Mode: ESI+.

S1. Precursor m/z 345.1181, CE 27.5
| 137.0598 | 22 | = C8H9O2+
| 165.0548 | 32 | = C9H9O3+
| 183.0654 | 100 | = C9H11O4+
Annotation: Composition C15H21O9+; not identified further.

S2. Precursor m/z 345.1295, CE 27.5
| 69.0343 | 7 | = C4H5O+
| 85.0291 | 10 | = C4H5O2+
| 97.0291 | 4 | = C5H5O2+
| 98.9758 | 5 |
| 119.0607 | 21 | = C7H7N2+
| 120.0450 | 4 | = C7H6NO+
| 121.0399 | 9 | = C6H5N2O+
| 137.0710 | 7 | = C7H9N2O+
| 140.0704 | 5 | = C7H10NO2+
| 147.0554 | 8 | = C8H7N2O+
| 148.0387 | 4 | = C8H6NO2+
| 148.0632 | 28 | = C8H8N2O+•
| 149.0711 | 20 | = C8H9N2O+
| 165.0661 | 93 | = C8H9N2O2+
| 166.0736 | 5 |
| 183.0766 | 56 | = C8H11N2O3+
| 345.1292 | 100 | = precursor
Annotation: C14H21N2O8+; most likely C14H20N2O8 as [M+H]+. No structure assigned.

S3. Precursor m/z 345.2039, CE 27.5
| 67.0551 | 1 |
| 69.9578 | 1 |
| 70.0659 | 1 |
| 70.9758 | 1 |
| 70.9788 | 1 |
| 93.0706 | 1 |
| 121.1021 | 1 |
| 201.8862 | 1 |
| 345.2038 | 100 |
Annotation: Unknown.

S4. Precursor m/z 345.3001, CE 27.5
| 55.0551 | 17 | = C4H7+
| 57.0709 | 9 | = C4H9+
| 67.0551 | 20 | = C5H7+
| 69.0708 | 47 | = C5H9+
| 79.0549 | 12 | = C6H7+
| 81.0706 | 100 | = C6H9+
| 83.0863 | 18 | = C6H11+
| 85.0655 | 15 | = C5H9O+
| 93.0705 | 29 | = C7H9+
| 95.0862 | 74 | = C7H11+
| 107.0860 | 26 | = C8H11+
| 109.1017 | 31 | = C8H13+
| 111.0809 | 18 | = C7H11O+
| 111.1172 | 15 | = C8H15+
| 121.1015 | 14 | = C9H13+
| 123.1172 | 32 | = C9H15+
| 135.1171 | 14 | = C10H15+
| 137.1326 | 29 | = C10H17+
| 149.1327 | 28 | = C11H17+
| 153.1274 | 14 | = C10H17O+
| 291.2688 | 12 | = C20H35O+ (loss of 3 H2O)
| 309.2792 | 18 | = C20H37O2+ (loss of 2 H2O)
Annotation: Composition C20H41O4+; not identified further.

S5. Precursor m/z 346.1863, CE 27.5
| 60.0453 | 10 |
| 69.0343 | 8 | = C4H5O+
| 72.0816 | 5 |
| 81.0342 | 5 | = C5H5O+
| 85.0291 | 34 | = C4H5O2+
| 86.0971 | 4 |
| 97.0289 | 9 | = C5H5O2+
| 107.0496 | 100 | = C7H7O+
| 127.0391 | 6 | = C6H7O3+
| 131.0858 | 16 | = C10H11+
| 145.0497 | 10 | = C6H9O4+
| 149.0963 | 38 | = C10H13O+
| 215.1057 | 4 |
Annotation: Composition C16H28NO7+; not identified further.

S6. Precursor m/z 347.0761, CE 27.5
| 137.0234 | 2 | = C7H5O3+
| 139.0390 | 6 | = C7H7O3+
| 153.0183 | 12 | = C7H5O4+
| 153.0546 | 6 | = C8H9O3+ from *c1cc(OC)c(O)c(OC)c1
| 165.0184 | 4 | = C8H5O4+
| 181.0496 | 2 | = C9H9O4+
| 229.0499 | 4 | = C13H9O4+
| 244.0369 | 3 | = C13H8O5+•
| 257.0447 | 3 | = C14H9O5+ (loss of C3H6O3)
| 258.0525 | 9 | = C14H10O5+•
| 259.0602 | 4 | = C14H11O5+ (loss of C3H4O3)
| 269.0444 | 2 | = C15H9O5+ (loss of C2H6O3)
| 285.0396 | 3 | = C15H9O6+ (loss of C2H6O2)
| 286.0472 | 9 | = C15H10O6+•
| 287.0550 | 13 | = C15H11O6+ (loss of C2H4O2)
| 291.0863 | 2 | = C15H15O6+ (loss of C2O2)
| 303.0499 | 5 | = C15H11O7+ (loss of C2H4O)
| 314.0422 | 2 | = C16H10O7+•
| 315.0495 | 4 | = C16H11O7+ (loss of CH4O)
| 331.0447 | 8 | = C16H11O8+ (loss of CH4)
| 332.0524 | 3 | = C16H12O8+•
| 347.0760 | 100 | = precursor
Annotation: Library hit: Syringetin; C17H14O8; [M+H]+; COc1cc(-c2oc3cc(O)cc(O)c3c(=O)c2O)cc(OC)c1O.

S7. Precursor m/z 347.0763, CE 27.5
| 137.0234 | 2 | = C7H5O3+
| 139.0391 | 6 | = C7H7O3+
| 153.0184 | 13 | = C7H5O4+
| 153.0547 | 6 | = C8H9O3+ from *c1cc(OC)c(O)c(OC)c1
| 165.0185 | 4 | = C8H5O4+
| 181.0495 | 3 | = C9H9O4+
| 229.0500 | 4 | = C13H9O4+
| 244.0370 | 3 | = C13H8O5+•
| 257.0445 | 3 | = C14H9O5+ (loss of C3H6O3)
| 258.0527 | 9 | = C14H10O5+•
| 259.0603 | 4 | = C14H11O5+ (loss of C3H4O3)
| 269.0446 | 3 | = C15H9O5+ (loss of C2H6O3)
| 285.0396 | 3 | = C15H9O6+ (loss of C2H6O2)
| 286.0473 | 9 | = C15H10O6+•
| 287.0552 | 13 | = C15H11O6+ (loss of C2H4O2)
| 291.0862 | 2 | = C15H15O6+ (loss of C2O2)
| 303.0503 | 6 | = C15H11O7+ (loss of C2H4O)
| 314.0421 | 2 | = C16H10O7+•
| 315.0500 | 4 | = C16H11O7+ (loss of CH4O)
| 331.0450 | 9 | = C16H11O8+ (loss of CH4)
| 332.0529 | 3 | = C16H12O8+•
| 347.0762 | 100 | = precursor
Annotation: [M+H]+, C17H14O8, Oc1c(OC)cc(-c2oc3cc(O)cc(O)c3c(=O)c2O)cc1OC, Syringetin [level 2].

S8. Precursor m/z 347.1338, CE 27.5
| 55.0187 | 7 | = C3H3O+
| 55.0551 | 100 | = C4H7+
| 57.0344 | 10 | = C3H5O+
| 69.0344 | 25 | = C4H5O+
| 72.0816 | 6 |
| 81.0706 | 6 | = C6H9+
| 83.0863 | 67 | = C6H11+
| 85.0291 | 34 | = C4H5O2+
| 87.0083 | 16 | = C3H3O3+
| 97.0289 | 29 | = C5H5O2+
| 101.0966 | 6 | = C6H13O+
| 105.0188 | 12 | = C3H5O4+
| 115.0394 | 46 | = C5H7O3+
| 125.0237 | 10 | = C6H5O3+
| 127.0394 | 9 | = C6H7O3+
| 133.0497 | 10 | = C5H9O4+
| 141.1022 | 13 |
| 161.0446 | 23 | = C6H9O5+
| 208.1052 | 9 |
| 219.0502 | 6 | = C8H11O7+
| 272.1044 | 7 |
| 347.1316 | 42 | = precursor
Annotation: Composition C15H23O9+; not identified further.

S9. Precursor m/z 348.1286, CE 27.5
| 69.0343 | 5 | = C4H5O+
| 85.0291 | 11 | = C4H5O2+
| 85.0655 | 5 | = C5H9O+
| 94.0657 | 6 | = C6H8N+
| 97.0288 | 5 | = C5H5O2+
| 98.9759 | 5 |
| 102.0918 | 4 | = C5H12NO+
| 122.0604 | 68 | = C7H8NO+
| 136.0619 | 5 |
| 150.0552 | 64 | = C8H8NO2+
| 167.0704 | 13 | = C9H11O3+
| 168.0657 | 100 | = C8H10NO3+
| 177.0548 | 4 | = C10H9O3+
| 186.0763 | 44 | = C8H12NO4+
| 219.1336 | 4 |
| 227.0915 | 5 | = C11H15O5+
Annotation: Composition C14H22NO9+; not identified further.

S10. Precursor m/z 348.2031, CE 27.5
| 136.0619 | 100 | = C5H6N5+
| 330.1926 | 6 | = C17H24N5O2+ (loss of H2O)
| 348.2032 | 52 | = precursor
Annotation: C17H26N5O3+; most likely C17H25N5O3 as [M+H]+. No structure assigned.
Candidates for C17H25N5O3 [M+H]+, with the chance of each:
- O=C(O)CCCCCCCCCCC(=O)Nc1ncnc2nc[nH]c12 (in silico), p=0.16
- not listed, p=0.84

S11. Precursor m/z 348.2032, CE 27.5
| 136.0620 | 100 | = C5H6N5+
| 330.1927 | 6 | = C17H24N5O2+ (loss of H2O)
| 348.2032 | 56 | = precursor
Annotation: C17H26N5O3+; most likely C17H25N5O3 as [M+H]+. No structure assigned.

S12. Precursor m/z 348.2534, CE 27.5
| 55.0552 | 8 | = C4H7+
| 67.0551 | 15 | = C5H7+
| 69.0707 | 10 | = C5H9+
| 79.0550 | 16 | = C6H7+
| 81.0706 | 32 | = C6H9+
| 91.0549 | 25 | = C7H7+
| 93.0706 | 15 | = C7H9+
| 95.0862 | 16 | = C7H11+
| 105.0704 | 32 | = C8H9+
| 107.0861 | 8 | = C8H11+
| 119.0860 | 25 | = C9H11+
| 123.0806 | 9 | = C8H11O+
| 131.0855 | 10 | = C10H11+
| 133.1014 | 22 | = C10H13+
| 145.1011 | 11 | = C11H13+
| 147.1170 | 15 | = C11H15+
| 159.1172 | 9 | = C12H15+
| 257.1907 | 7 | = C18H25O+ (loss of C3H9NO2)
| 289.2165 | 41 | = C19H29O2+ (loss of C2H5NO)
| 306.2429 | 31 | = C19H32NO2+ (loss of C2H2O)
| 316.2271 | 8 | = C20H30NO2+ (loss of CH4O)
| 348.2536 | 100 | = precursor
Annotation: Composition C21H34NO3+; not identified further.

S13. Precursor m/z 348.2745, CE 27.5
| 60.0453 | 100 | = C2H6NO+
| 67.0551 | 10 | = C5H7+
| 79.0550 | 8 | = C6H7+
| 81.0706 | 13 | = C6H9+
| 91.0549 | 7 | = C7H7+
| 93.0705 | 7 | = C7H9+
| 95.0861 | 9 | = C7H11+
| 105.0702 | 4 | = C8H9+
| 107.0860 | 5 | = C8H11+
| 109.1019 | 4 | = C8H13+
| 121.1013 | 4 | = C9H13+
| 136.0620 | 5 |
| 294.2430 | 5 | = C18H32NO2+ (loss of 3 H2O)
| 312.2538 | 9 | = C18H34NO3+ (loss of 2 H2O)
| 330.2639 | 34 | = C18H36NO4+ (loss of H2O)
| 348.2744 | 97 | = precursor
Annotation: C18H38NO5+; most likely C18H37NO5 as [M+H]+. No structure assigned.

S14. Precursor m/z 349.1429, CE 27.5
| 57.0344 | 11 | = C3H5O+
| 58.9959 | 9 | = C2H3S+
| 76.0223 | 10 | = C2H6NS+
| 79.0550 | 12 | = C6H7+
| 81.0706 | 92 | = C6H9+
| 84.0451 | 73 | = C4H6NO+
| 86.0067 | 7 | = C3H4NS+
| 86.9906 | 11 | = C3H3OS+
| 87.0270 | 46 | = C4H7S+
| 99.0810 | 11 | = C6H11O+
| 105.0009 | 12 | = C3H5O2S+
| 122.0274 | 59 | = C3H8NO2S+
| 130.0502 | 12 | = C5H8NO3+
| 132.0115 | 15 | = C4H6NO2S+
| 156.0842 | 5 | = C8H14NS+
| 159.0477 | 17 | = C7H11O2S+
| 202.0898 | 100 | = C9H16NO2S+
| 203.0738 | 23 | = C9H15O3S+
| 220.1005 | 23 | = C9H18NO3S+
| 286.1118 | 6 | = C13H20NO4S+ (loss of CH5NO2)
| 331.1318 | 10 | = C14H23N2O5S+ (loss of H2O)
| 349.1426 | 24 | = precursor
Annotation: C14H25N2O6S+; most likely C14H24N2O6S as [M+H]+. No structure assigned. Likely class: Carboxylic acids and derivatives.

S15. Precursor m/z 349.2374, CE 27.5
| 55.0551 | 27 | = C4H7+
| 67.0551 | 73 | = C5H7+
| 69.0707 | 63 | = C5H9+
| 79.0550 | 58 | = C6H7+
| 81.0342 | 36 |
| 81.0706 | 95 | = C6H9+
| 91.0548 | 70 | = C7H7+
| 93.0705 | 57 | = C7H9+
| 95.0862 | 55 | = C7H11+
| 97.0654 | 24 | = C6H9O+
| 105.0704 | 100 | = C8H9+
| 107.0496 | 44 | = C7H7O+
| 107.0860 | 29 | = C8H11+
| 117.0702 | 26 | = C9H9+
| 119.0858 | 46 | = C9H11+
| 131.0858 | 30 | = C10H11+
| 133.1014 | 60 | = C10H13+
| 145.1013 | 26 | = C11H13+
| 147.1168 | 26 | = C11H15+
| 179.1432 | 33 | = C12H19O+
| 275.2007 | 84 | = C18H27O2+ (loss of C3H6O2)
| 349.2373 | 73 | = precursor
Annotation: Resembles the [M+H-2H2O]+ spectrum of FA 18:2;O3 (m/z 293.2111); the precursor differs by +C3H4O. Ion formula C21H33O4+. Treat the relationship as a lead only.

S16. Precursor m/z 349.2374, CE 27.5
| 55.0551 | 29 | = C4H7+
| 67.0551 | 69 | = C5H7+
| 69.0707 | 58 | = C5H9+
| 79.0550 | 63 | = C6H7+
| 81.0342 | 27 | = C5H5O+
| 81.0706 | 91 | = C6H9+
| 91.0549 | 80 | = C7H7+
| 93.0705 | 61 | = C7H9+
| 95.0861 | 58 | = C7H11+
| 97.0655 | 26 | = C6H9O+
| 105.0704 | 92 | = C8H9+
| 107.0497 | 39 | = C7H7O+
| 107.0861 | 28 | = C8H11+
| 117.0703 | 28 | = C9H9+
| 119.0860 | 55 | = C9H11+
| 131.0859 | 37 | = C10H11+
| 133.1013 | 56 | = C10H13+
| 145.1013 | 36 | = C11H13+
| 147.1171 | 29 | = C11H15+
| 159.1171 | 25 | = C12H15+
| 275.2009 | 93 | = C18H27O2+ (loss of C3H6O2)
| 349.2374 | 100 | = precursor
Annotation: Composition C21H33O4+; not identified further.
Candidates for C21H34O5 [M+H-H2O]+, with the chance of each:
- CCC=CCC1C(=O)C=CC1CCCCCCCC(=O)OCC(O)CO, p=0.38
- not listed, p=0.62

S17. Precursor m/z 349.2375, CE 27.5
| 55.0551 | 17 | = C4H7+
| 57.0344 | 14 | = C3H5O+
| 67.0551 | 30 | = C5H7+
| 69.0707 | 22 | = C5H9+
| 79.0550 | 27 | = C6H7+
| 81.0706 | 36 | = C6H9+
| 91.0549 | 22 | = C7H7+
| 93.0705 | 29 | = C7H9+
| 95.0861 | 21 | = C7H11+
| 105.0704 | 28 | = C8H9+
| 107.0497 | 11 | = C7H7O+
| 107.0860 | 21 | = C8H11+
| 119.0860 | 18 | = C9H11+
| 121.0651 | 11 | = C8H9O+
| 121.1014 | 12 | = C9H13+
| 131.0858 | 17 | = C10H11+
| 133.1014 | 19 | = C10H13+
| 145.1012 | 13 | = C11H13+
| 147.1169 | 12 | = C11H15+
| 257.1907 | 13 | = C18H25O+ (loss of C3H8O3)
| 275.2008 | 100 | = C18H27O2+ (loss of C3H6O2)
| 349.2375 | 56 | = precursor
Annotation: Composition C21H33O4+; not identified further.
Candidates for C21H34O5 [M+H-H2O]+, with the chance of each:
- CCC=CCC1C(=O)C=CC1CCCCCCCC(=O)OCC(O)CO, p=0.38
- not listed, p=0.62

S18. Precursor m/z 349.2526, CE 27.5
| 67.0551 | 41 | = C5H7+
| 69.0708 | 37 | = C5H9+
| 79.0550 | 45 | = C6H7+
| 81.0706 | 59 | = C6H9+
| 91.0548 | 49 | = C7H7+
| 93.0704 | 67 | = C7H9+
| 95.0861 | 43 | = C7H11+
| 105.0704 | 100 | = C8H9+
| 107.0860 | 56 | = C8H11+
| 109.1015 | 39 | = C8H13+
| 117.0703 | 25 | = C9H9+
| 119.0859 | 77 | = C9H11+
| 121.1014 | 86 | = C9H13+
| 131.0856 | 48 | = C10H11+
| 133.1012 | 41 | = C10H13+
| 143.0855 | 24 | = C11H11+
| 145.1012 | 50 | = C11H13+
| 147.1171 | 20 | = C11H15+
| 157.1013 | 37 | = C12H13+
| 159.1168 | 21 | = C12H15+
| 173.1323 | 20 | = C13H17+
| 179.1436 | 22 | = C12H19O+
Annotation: Composition C25H33O+; not identified further.
Candidates, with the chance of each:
- CC(C=O)=CC=CC=C(C)C=CC=C(C)C=CC1C(C)=CC(O)CC1(C)C as [M+H-H2O]+, p=0.09
- CC(C=O)=CC=CC=C(C)C=CC=C(C)C=CC1C(C)=CC=CC1(C)C as [M+H]+ (in silico), p=0.04
- CC(C)=CC=CC(C)=CC=CC(C)=CC=CC=C(C)C=CC=C(C)C=O as [M+H]+ (in silico), p=0.03
- not listed, p=0.84

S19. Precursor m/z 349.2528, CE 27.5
| 55.0553 | 29 | = C4H7+
| 67.0550 | 55 | = C5H7+
| 69.0707 | 40 | = C5H9+
| 79.0549 | 52 | = C6H7+
| 81.0707 | 61 | = C6H9+
| 91.0549 | 64 | = C7H7+
| 93.0704 | 77 | = C7H9+
| 95.0496 | 29 | = C6H7O+
| 95.0861 | 63 | = C7H11+
| 105.0703 | 100 | = C8H9+
| 107.0860 | 64 | = C8H11+
| 109.1016 | 40 | = C8H13+
| 119.0859 | 97 | = C9H11+
| 121.1015 | 83 | = C9H13+
| 131.0858 | 55 | = C10H11+
| 133.1014 | 60 | = C10H13+
| 143.0855 | 33 | = C11H11+
| 145.1012 | 62 | = C11H13+
| 147.1166 | 23 | = C11H15+
| 157.1015 | 44 | = C12H13+
| 159.1169 | 25 | = C12H15+
| 161.0962 | 25 | = C11H13O+
Annotation: Composition C25H33O+; not identified further.
Candidates, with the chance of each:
- CC(C=O)=CC=CC=C(C)C=CC=C(C)C=CC1C(C)=CC(O)CC1(C)C as [M+H-H2O]+, p=0.09
- CC(C=O)=CC=CC=C(C)C=CC=C(C)C=CC1C(C)=CC=CC1(C)C as [M+H]+ (in silico), p=0.04
- CC(C)=CC=CC(C)=CC=CC(C)=CC=CC=C(C)C=CC=C(C)C=O as [M+H]+ (in silico), p=0.03
- not listed, p=0.84

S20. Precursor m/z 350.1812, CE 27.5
| 79.0549 | 5 | = C6H7+
| 85.0292 | 7 |
| 91.0548 | 19 | = C7H7+
| 93.0705 | 81 | = C7H9+
| 107.0861 | 11 | = C8H11+
| 117.0701 | 11 | = C9H9+
| 135.0806 | 56 | = C9H11O+
| 153.0911 | 100 | = C9H13O2+
| 171.1017 | 93 | = C9H15O3+
Annotation: Level 3: related to the [M+NH4]+ ion of Deoxyloganic acid (Not validated), CC1CCC2C(C(=O)O)=COC(OC3OC(CO)C(O)C(O)C3O)C12, with -CO (-27.9949 Da). Formula C15H24O8, [M+NH4]+. The formula is firmer than the structure.

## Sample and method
Source given for the study: Robinia pseudoacacia
Instrument: Q Exactive
Study: Reference metabolome of Robinia pseudoacacia, several tissues, redundant spectra removed
